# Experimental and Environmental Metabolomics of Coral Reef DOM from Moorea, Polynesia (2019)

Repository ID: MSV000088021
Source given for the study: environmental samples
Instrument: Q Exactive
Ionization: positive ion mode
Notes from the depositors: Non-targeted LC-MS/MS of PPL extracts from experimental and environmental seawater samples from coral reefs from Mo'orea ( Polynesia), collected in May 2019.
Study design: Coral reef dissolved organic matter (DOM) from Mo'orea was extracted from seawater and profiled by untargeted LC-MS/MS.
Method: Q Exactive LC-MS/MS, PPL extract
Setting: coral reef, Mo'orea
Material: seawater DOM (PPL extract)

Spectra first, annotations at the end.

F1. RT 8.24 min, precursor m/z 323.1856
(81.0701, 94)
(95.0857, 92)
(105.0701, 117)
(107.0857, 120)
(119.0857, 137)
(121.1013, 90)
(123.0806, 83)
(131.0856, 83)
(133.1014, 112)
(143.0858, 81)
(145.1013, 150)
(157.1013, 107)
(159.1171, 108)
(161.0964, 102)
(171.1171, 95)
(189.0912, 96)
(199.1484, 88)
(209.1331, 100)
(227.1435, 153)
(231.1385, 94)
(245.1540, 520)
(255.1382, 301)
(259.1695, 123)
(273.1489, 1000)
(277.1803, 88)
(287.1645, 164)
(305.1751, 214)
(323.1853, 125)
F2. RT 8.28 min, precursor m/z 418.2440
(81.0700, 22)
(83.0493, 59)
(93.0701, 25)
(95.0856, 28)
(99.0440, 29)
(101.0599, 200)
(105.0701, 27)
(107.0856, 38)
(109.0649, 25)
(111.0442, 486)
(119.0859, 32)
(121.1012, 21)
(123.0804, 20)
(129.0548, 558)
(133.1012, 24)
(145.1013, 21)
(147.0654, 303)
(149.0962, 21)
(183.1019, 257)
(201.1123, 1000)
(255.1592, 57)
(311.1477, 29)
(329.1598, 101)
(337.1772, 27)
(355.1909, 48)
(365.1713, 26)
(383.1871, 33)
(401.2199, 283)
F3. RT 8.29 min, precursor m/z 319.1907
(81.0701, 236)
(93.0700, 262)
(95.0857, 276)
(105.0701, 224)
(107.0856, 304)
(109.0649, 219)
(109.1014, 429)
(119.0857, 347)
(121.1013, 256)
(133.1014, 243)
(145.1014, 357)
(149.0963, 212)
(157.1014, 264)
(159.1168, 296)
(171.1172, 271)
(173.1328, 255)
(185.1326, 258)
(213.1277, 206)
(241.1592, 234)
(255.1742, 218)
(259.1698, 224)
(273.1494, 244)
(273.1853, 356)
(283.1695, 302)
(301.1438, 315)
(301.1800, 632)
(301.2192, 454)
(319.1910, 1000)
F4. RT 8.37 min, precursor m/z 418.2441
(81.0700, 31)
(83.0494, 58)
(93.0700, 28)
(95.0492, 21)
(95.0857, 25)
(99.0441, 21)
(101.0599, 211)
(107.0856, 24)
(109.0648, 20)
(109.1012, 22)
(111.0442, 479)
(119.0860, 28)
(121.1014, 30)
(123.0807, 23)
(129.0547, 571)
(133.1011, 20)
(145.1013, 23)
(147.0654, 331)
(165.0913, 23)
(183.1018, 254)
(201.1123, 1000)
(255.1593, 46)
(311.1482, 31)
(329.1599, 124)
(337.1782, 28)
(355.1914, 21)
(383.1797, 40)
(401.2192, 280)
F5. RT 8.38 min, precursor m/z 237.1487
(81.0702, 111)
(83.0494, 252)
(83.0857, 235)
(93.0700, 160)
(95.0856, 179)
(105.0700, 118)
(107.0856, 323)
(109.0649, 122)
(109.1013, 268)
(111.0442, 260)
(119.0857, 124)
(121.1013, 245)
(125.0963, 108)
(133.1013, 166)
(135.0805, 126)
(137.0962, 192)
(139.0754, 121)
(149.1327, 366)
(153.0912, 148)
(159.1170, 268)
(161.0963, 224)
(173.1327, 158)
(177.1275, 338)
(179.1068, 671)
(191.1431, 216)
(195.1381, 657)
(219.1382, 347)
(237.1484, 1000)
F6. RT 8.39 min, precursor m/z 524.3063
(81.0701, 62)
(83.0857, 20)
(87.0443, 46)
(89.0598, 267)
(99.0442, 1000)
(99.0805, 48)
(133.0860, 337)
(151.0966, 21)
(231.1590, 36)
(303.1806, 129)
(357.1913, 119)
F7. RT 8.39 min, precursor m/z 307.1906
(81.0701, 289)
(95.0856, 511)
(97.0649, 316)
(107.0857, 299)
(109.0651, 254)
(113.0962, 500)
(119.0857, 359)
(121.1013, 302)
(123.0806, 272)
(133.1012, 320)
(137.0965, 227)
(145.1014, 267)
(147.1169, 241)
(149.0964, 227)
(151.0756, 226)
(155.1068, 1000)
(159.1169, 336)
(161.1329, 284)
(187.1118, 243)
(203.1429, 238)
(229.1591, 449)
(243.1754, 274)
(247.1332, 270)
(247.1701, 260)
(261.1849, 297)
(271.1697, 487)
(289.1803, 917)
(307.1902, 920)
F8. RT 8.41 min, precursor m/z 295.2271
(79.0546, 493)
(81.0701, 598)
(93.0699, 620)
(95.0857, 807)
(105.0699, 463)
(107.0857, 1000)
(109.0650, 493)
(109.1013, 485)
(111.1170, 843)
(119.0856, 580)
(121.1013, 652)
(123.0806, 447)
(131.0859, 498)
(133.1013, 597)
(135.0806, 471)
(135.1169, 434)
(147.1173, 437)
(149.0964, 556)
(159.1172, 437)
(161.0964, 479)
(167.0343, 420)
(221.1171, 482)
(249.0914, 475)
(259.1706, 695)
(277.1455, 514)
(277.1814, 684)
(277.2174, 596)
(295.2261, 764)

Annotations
F1 (323.1856): C18H27O5+; most likely C18H26O5 as [M+H]+. No structure assigned.
Fragment ions: m/z 323.1853 precursor | m/z 305.1751 C18H25O4+ (H2O lost) | m/z 287.1645 C18H23O3+ (2 H2O lost) | m/z 277.1803 C17H25O3+ (CH2O2 lost) | m/z 273.1489 C17H21O3+ (CH6O2 lost) | m/z 259.1695 C17H23O2+ (CH2O2 + H2O lost) | m/z 255.1382 C17H19O2+ (CH8O3 lost) | m/z 245.1540 C16H21O2+ (C2H6O3 lost) | m/z 231.1385 C15H19O2+ (C3H8O3 lost) | m/z 227.1435 C16H19O+ (C2H8O4 lost) | m/z 209.1331 C16H17+ (C2H10O5 lost) | m/z 199.1484 C15H19+ (C3H8O5 lost) | m/z 189.0912 C12H13O2+ (C6H14O3 lost) | m/z 171.1171 C13H15+ (C5H12O5 lost) | m/z 161.0964 C11H13O+ (C7H14O4 lost) | m/z 159.1171 C12H15+ (C6H12O5 lost) | m/z 157.1013 C12H13+ (C6H14O5 lost) | m/z 145.1013 C11H13+ (C7H14O5 lost) | m/z 143.0858 C11H11+ (C7H16O5 lost) | m/z 133.1014 C10H13+ (C8H14O5 lost) | m/z 131.0856 C10H11+ (C8H16O5 lost) | m/z 123.0806 C8H11O+ | m/z 121.1013 C9H13+ | m/z 119.0857 C9H11+ | m/z 107.0857 C8H11+ | m/z 105.0701 C8H9+ | m/z 95.0857 C7H11+ | m/z 81.0701 C6H9+
F2 (418.2440): Ion formula C20H36NO8+; adduct and structure open.
Fragment ions: m/z 329.1598 C16H25O7+ (C4H11NO lost) | m/z 255.1592 C14H23O4+ (C6H13NO4 lost) | m/z 201.1123 C10H17O4+ | m/z 183.1019 C10H15O3+ | m/z 147.0654 C6H11O4+ | m/z 129.0548 C6H9O3+ | m/z 111.0442 C6H7O2+ | m/z 101.0599 C5H9O2+ | m/z 83.0493 C5H7O+
F3 (319.1907): Ion formula C19H27O4+; adduct and structure open.
Fragment ions: m/z 319.1910 precursor | m/z 301.1800 C19H25O3+ (H2O lost) | m/z 283.1695 C19H23O2+ (2 H2O lost) | m/z 273.1853 C18H25O2+ (CH2O2 lost) | m/z 273.1494 C17H21O3+ (C2H6O lost) | m/z 259.1698 C17H23O2+ (C2H4O2 lost) | m/z 255.1742 C18H23O+ (CH2O2 + H2O lost) | m/z 241.1592 C17H21O+ (C2H6O3 lost) | m/z 213.1277 C15H17O+ (C4H10O3 lost) | m/z 185.1326 C14H17+ (C5H10O4 lost) | m/z 173.1328 C13H17+ (C6H10O4 lost) | m/z 171.1172 C13H15+ (C6H12O4 lost) | m/z 159.1168 C12H15+ (C7H12O4 lost) | m/z 157.1014 C12H13+ (C7H14O4 lost) | m/z 149.0963 C10H13O+ (C9H14O3 lost) | m/z 145.1014 C11H13+ (C8H14O4 lost) | m/z 133.1014 C10H13+ (C9H14O4 lost) | m/z 121.1013 C9H13+ (C10H14O4 lost) | m/z 119.0857 C9H11+ | m/z 109.1014 C8H13+ | m/z 109.0649 C7H9O+ | m/z 107.0856 C8H11+ | m/z 105.0701 C8H9+ | m/z 95.0857 C7H11+ | m/z 93.0700 C7H9+ | m/z 81.0701 C6H9+
F4 (418.2441): Ion formula C20H36NO8+; adduct and structure open.
Fragment ions: m/z 329.1599 C16H25O7+ (C4H11NO lost) | m/z 255.1593 C14H23O4+ (C6H13NO4 lost) | m/z 201.1123 C10H17O4+ | m/z 183.1018 C10H15O3+ | m/z 147.0654 C6H11O4+ | m/z 129.0547 C6H9O3+ | m/z 111.0442 C6H7O2+ | m/z 101.0599 C5H9O2+ | m/z 83.0494 C5H7O+
F5 (237.1487): C14H21O3+; most likely C14H20O3 as [M+H]+. No structure assigned. Confidence 0.78.
Fragment ions: m/z 237.1484 precursor | m/z 219.1382 C14H19O2+ (H2O lost) | m/z 195.1381 C12H19O2+ (C2H2O lost) | m/z 191.1431 C13H19O+ (CH2O2 lost) | m/z 179.1068 C11H15O2+ (C3H6O lost) | m/z 177.1275 C12H17O+ (C2H4O2 lost) | m/z 173.1327 C13H17+ (CH2O2 + H2O lost) | m/z 161.0963 C11H13O+ (C3H8O2 lost) | m/z 159.1170 C12H15+ (C2H6O3 lost) | m/z 153.0912 C9H13O2+ (C5H8O lost) | m/z 149.1327 C11H17+ (C3H4O3 lost) | m/z 139.0754 C8H11O2+ (C6H10O lost) | m/z 137.0962 C9H13O+ (C5H8O2 lost) | m/z 135.0805 C9H11O+ (C5H10O2 lost) | m/z 133.1013 C10H13+ (C4H8O3 lost) | m/z 125.0963 C8H13O+ (C6H8O2 lost) | m/z 121.1013 C9H13+ (C5H8O3 lost) | m/z 119.0857 C9H11+ (C5H10O3 lost) | m/z 111.0442 C6H7O2+ (C8H14O lost) | m/z 109.1013 C8H13+ (C6H8O3 lost) | m/z 109.0649 C7H9O+ (C7H12O2 lost) | m/z 107.0856 C8H11+ (C6H10O3 lost) | m/z 105.0700 C8H9+ (C6H12O3 lost) | m/z 95.0856 C7H11+ (C7H10O3 lost) | m/z 93.0700 C7H9+ (C7H12O3 lost) | m/z 83.0857 C6H11+ (C8H10O3 lost) | m/z 83.0494 C5H7O+ (C9H14O2 lost) | m/z 81.0702 C6H9+ (C8H12O3 lost)
F6 (524.3063): C24H46NO11+; most likely C24H42O11 as [M+NH4]+. No structure assigned. Confidence 0.99.
Fragment ions: m/z 303.1806 C15H27O6+ | m/z 133.0860 C6H13O3+ | m/z 99.0805 C6H11O+ | m/z 99.0442 C5H7O2+ | m/z 89.0598 C4H9O2+ | m/z 87.0443 C4H7O2+ | m/z 81.0701 C6H9+
F7 (307.1906): Ion formula C18H27O4+; adduct and structure open.
Fragment ions: m/z 307.1902 precursor | m/z 289.1803 C18H25O3+ (H2O lost) | m/z 271.1697 C18H23O2+ (2 H2O lost) | m/z 261.1849 C17H25O2+ (CH2O2 lost) | m/z 247.1701 C16H23O2+ (C2H4O2 lost) | m/z 247.1332 C15H19O3+ (C3H8O lost) | m/z 243.1754 C17H23O+ (CH2O2 + H2O lost) | m/z 229.1591 C16H21O+ (C2H6O3 lost) | m/z 203.1429 C14H19O+ (C4H8O3 lost) | m/z 187.1118 C13H15O+ (C5H12O3 lost) | m/z 161.1329 C12H17+ (C6H10O4 lost) | m/z 159.1169 C12H15+ (C6H12O4 lost) | m/z 155.1068 C9H15O2+ (C9H12O2 lost) | m/z 151.0756 C9H11O2+ (C9H16O2 lost) | m/z 149.0964 C10H13O+ (C8H14O3 lost) | m/z 147.1169 C11H15+ (C7H12O4 lost) | m/z 145.1014 C11H13+ (C7H14O4 lost) | m/z 137.0965 C9H13O+ (C9H14O3 lost) | m/z 133.1012 C10H13+ (C8H14O4 lost) | m/z 123.0806 C8H11O+ (C10H16O3 lost) | m/z 121.1013 C9H13+ (C9H14O4 lost) | m/z 119.0857 C9H11+ (C9H16O4 lost) | m/z 113.0962 C7H13O+ (C11H14O3 lost) | m/z 109.0651 C7H9O+ (C11H18O3 lost) | m/z 107.0857 C8H11+ | m/z 97.0649 C6H9O+ | m/z 95.0856 C7H11+ | m/z 81.0701 C6H9+
F8 (295.2271): Ion formula C18H31O3+; adduct and structure open.
Fragment ions: m/z 295.2261 precursor | m/z 277.2174 C18H29O2+ (H2O lost) | m/z 161.0964 C11H13O+ (C7H18O2 lost) | m/z 159.1172 C12H15+ (C6H16O3 lost) | m/z 149.0964 C10H13O+ (C8H18O2 lost) | m/z 147.1173 C11H15+ (C7H16O3 lost) | m/z 135.1169 C10H15+ (C8H16O3 lost) | m/z 135.0806 C9H11O+ (C9H20O2 lost) | m/z 133.1013 C10H13+ (C8H18O3 lost) | m/z 131.0859 C10H11+ (C8H20O3 lost) | m/z 123.0806 C8H11O+ (C10H20O2 lost) | m/z 121.1013 C9H13+ (C9H18O3 lost) | m/z 119.0856 C9H11+ (C9H20O3 lost) | m/z 111.1170 C8H15+ (C10H16O3 lost) | m/z 109.1013 C8H13+ (C10H18O3 lost) | m/z 109.0650 C7H9O+ (C11H22O2 lost) | m/z 107.0857 C8H11+ (C10H20O3 lost) | m/z 105.0699 C8H9+ (C10H22O3 lost) | m/z 95.0857 C7H11+ | m/z 93.0699 C7H9+ | m/z 81.0701 C6H9+ | m/z 79.0546 C6H7+
